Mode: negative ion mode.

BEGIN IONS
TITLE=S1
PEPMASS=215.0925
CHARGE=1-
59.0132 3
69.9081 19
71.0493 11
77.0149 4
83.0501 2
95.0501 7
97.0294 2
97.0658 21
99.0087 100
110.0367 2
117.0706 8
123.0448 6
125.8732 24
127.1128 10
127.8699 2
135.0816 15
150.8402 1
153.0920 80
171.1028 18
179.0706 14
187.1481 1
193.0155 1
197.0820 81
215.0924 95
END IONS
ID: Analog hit: 4-Oxododecanedioic acid | O=C(O)CCCCCCCC(=O)CCC(=O)O | [M-H]- | delta -28.0313 | -C2H4. Formula C10H16O5, [M-H]-. Reads as C2H4 fewer (chain two carbons shorter). The link is tentative. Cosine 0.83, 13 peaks.
Assigned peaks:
59.0132 C2H3O2-
71.0493 C4H7O-
95.0501 C6H7O-
97.0294 C5H5O2-
97.0658 C6H9O-
99.0087 C4H3O3-
127.1128 C8H15O-
135.0816 C9H11O-
153.0920 C9H13O2-
171.1028 C9H15O3-
179.0706 C10H11O3-
197.0820 C10H13O4-
215.0924 C10H15O5- (precursor)

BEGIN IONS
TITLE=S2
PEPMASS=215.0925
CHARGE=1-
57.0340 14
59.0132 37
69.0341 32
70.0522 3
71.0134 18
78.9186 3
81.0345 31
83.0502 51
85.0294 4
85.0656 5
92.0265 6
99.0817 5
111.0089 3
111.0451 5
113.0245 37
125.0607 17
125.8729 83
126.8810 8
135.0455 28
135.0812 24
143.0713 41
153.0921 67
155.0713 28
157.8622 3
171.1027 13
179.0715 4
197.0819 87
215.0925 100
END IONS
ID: Composition C10H15O5-; not identified further. Likely class: Fatty Acyls. Confidence 1.00.
Assigned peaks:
57.0340 C3H5O-
59.0132 C2H3O2-
69.0341 C4H5O-
71.0134 C3H3O2-
81.0345 C5H5O-
83.0502 C5H7O-
85.0294 C4H5O2-
85.0656 C5H9O-
99.0817 C6H11O-
111.0451 C6H7O2-
113.0245 C5H5O3-
125.0607 C7H9O2-
135.0455 C8H7O2-
135.0812 C9H11O-
143.0713 C7H11O3-
153.0921 C9H13O2-
155.0713 C8H11O3-
171.1027 C9H15O3-
179.0715 C10H11O3-
197.0819 C10H13O4-
215.0925 C10H15O5- (precursor)

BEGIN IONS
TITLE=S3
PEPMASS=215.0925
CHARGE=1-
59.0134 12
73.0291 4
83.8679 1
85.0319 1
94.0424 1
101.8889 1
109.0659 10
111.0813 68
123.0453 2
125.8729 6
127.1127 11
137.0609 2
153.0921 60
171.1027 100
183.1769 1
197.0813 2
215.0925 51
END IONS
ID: Ion C10H15O5-, likely [M-H]- of C10H16O5; structure open. Confidence 0.99.
Assigned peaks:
59.0134 C2H3O2-
73.0291 C3H5O2-
109.0659 C7H9O-
111.0813 C7H11O-
127.1127 C8H15O-
153.0921 C9H13O2-
171.1027 C9H15O3-
215.0925 C10H15O5- (precursor)

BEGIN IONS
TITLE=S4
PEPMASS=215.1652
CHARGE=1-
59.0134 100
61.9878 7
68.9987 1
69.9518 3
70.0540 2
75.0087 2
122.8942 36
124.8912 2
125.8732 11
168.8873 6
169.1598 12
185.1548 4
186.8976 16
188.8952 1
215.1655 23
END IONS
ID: Composition C12H23O3-; not identified further. Confidence 1.00.
Assigned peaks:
59.0134 C2H3O2-
169.1598 C11H21O-
215.1655 C12H23O3- (precursor)

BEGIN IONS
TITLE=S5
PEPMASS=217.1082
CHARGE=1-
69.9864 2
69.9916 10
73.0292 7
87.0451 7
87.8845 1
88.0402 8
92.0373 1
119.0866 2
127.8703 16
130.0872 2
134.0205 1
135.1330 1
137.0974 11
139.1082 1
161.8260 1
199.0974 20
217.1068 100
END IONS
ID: Composition C10H17O5-; not identified further. Confidence 0.95.
Assigned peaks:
73.0292 C3H5O2-
87.0451 C4H7O2-
119.0866 C9H11-
137.0974 C9H13O-
199.0974 C10H15O4-
217.1068 C10H17O5- (precursor)

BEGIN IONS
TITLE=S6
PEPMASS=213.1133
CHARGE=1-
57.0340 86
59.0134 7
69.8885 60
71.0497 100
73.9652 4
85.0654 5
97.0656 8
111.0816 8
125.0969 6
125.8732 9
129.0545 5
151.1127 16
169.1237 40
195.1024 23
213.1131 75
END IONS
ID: Ion C11H17O4-, likely [M-H]- of C11H18O4; structure open. Confidence 0.97.
Assigned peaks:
57.0340 C3H5O-
59.0134 C2H3O2-
71.0497 C4H7O-
85.0654 C5H9O-
97.0656 C6H9O-
111.0816 C7H11O-
125.0969 C8H13O-
151.1127 C10H15O-
169.1237 C10H17O2-
195.1024 C11H15O3-
213.1131 C11H17O4- (precursor)

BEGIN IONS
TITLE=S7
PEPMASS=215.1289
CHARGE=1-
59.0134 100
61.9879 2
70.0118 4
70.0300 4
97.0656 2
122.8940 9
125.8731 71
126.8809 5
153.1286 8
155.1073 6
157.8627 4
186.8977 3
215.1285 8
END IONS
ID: Ion C11H19O4-, likely [M-H]- of C11H20O4; structure open. Confidence 0.96.
Assigned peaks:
59.0134 C2H3O2-
153.1286 C10H17O-
155.1073 C9H15O2-
215.1285 C11H19O4- (precursor)
Chance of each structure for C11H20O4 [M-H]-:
0.45 3-hydroxy-9-(oxiran-2-yl)nonanoic acid, O=C(O)CC(O)CCCCCCC1CO1
0.03 CC(=O)CCCCCCC(O)CC(=O)O (in silico)
0.52 other

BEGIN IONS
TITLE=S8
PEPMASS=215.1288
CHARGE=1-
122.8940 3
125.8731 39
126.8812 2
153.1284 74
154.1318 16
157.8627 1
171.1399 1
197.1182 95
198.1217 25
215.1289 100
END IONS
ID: Ion C11H19O4-, likely [M-H]- of C11H20O4; structure open. Likely class: Fatty Acyls. Confidence 1.00.
Assigned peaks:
153.1284 C10H17O-
197.1182 C11H17O3-
215.1289 C11H19O4- (precursor)
Chance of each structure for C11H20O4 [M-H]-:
0.30 Undecanedioic acid, O=C(O)CCCCCCCCCC(=O)O
0.70 other

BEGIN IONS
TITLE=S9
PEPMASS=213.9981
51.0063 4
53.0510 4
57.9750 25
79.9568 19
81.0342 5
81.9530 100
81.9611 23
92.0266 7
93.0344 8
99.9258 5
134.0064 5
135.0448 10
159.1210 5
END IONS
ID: Not annotated.

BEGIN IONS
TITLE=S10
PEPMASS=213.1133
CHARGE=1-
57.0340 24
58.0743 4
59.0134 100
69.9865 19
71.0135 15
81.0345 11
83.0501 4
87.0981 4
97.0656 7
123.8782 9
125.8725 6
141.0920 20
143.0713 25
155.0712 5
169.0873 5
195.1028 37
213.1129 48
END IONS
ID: Ion C11H17O4-, likely [M-H]- of C11H18O4; structure open. Likely class: Fatty Acyls. Confidence 0.98.
Assigned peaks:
57.0340 C3H5O-
59.0134 C2H3O2-
71.0135 C3H3O2-
81.0345 C5H5O-
83.0501 C5H7O-
97.0656 C6H9O-
141.0920 C8H13O2-
143.0713 C7H11O3-
155.0712 C8H11O3-
169.0873 C9H13O3-
195.1028 C11H15O3-
213.1129 C11H17O4- (precursor)
Chance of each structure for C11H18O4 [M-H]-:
0.15 CC(=O)CCCCC(=O)CCCC(=O)O (in silico)
0.85 other

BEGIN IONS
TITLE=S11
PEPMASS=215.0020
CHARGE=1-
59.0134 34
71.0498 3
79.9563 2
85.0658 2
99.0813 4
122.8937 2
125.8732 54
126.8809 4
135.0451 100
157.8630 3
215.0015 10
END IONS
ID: Ion C8H7O5S-, likely [M-H]- of C8H8O5S; structure open. Confidence 0.92.
Assigned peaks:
59.0134 C2H3O2-
135.0451 C8H7O2-
215.0015 C8H7O5S- (precursor)
Chance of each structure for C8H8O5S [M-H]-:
0.24 (5-ethenyl-2-hydroxyphenyl)oxidanesulfonic acid, C=Cc1ccc(O)c(OS(=O)(=O)O)c1
0.04 (4-ethenyl-2-hydroxyphenyl) hydrogen sulfate, C=Cc1ccc(OS(=O)(=O)O)c(O)c1 (in silico)
0.72 other

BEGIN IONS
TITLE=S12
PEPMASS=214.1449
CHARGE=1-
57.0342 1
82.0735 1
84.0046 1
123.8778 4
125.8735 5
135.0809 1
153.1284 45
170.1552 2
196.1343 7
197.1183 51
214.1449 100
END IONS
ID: Ion C11H20NO3-, likely [M-H]- of C11H21NO3; structure open. Likely class: Fatty Acyls. Confidence 0.99.
Assigned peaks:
153.1284 C10H17O-
170.1552 C10H20NO-
196.1343 C11H18NO2-
197.1183 C11H17O3-
214.1449 C11H20NO3- (precursor)
Chance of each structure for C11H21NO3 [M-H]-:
0.15 11-amino-11-oxoundecanoic acid, NC(=O)CCCCCCCCCC(=O)O (in silico)
0.85 other
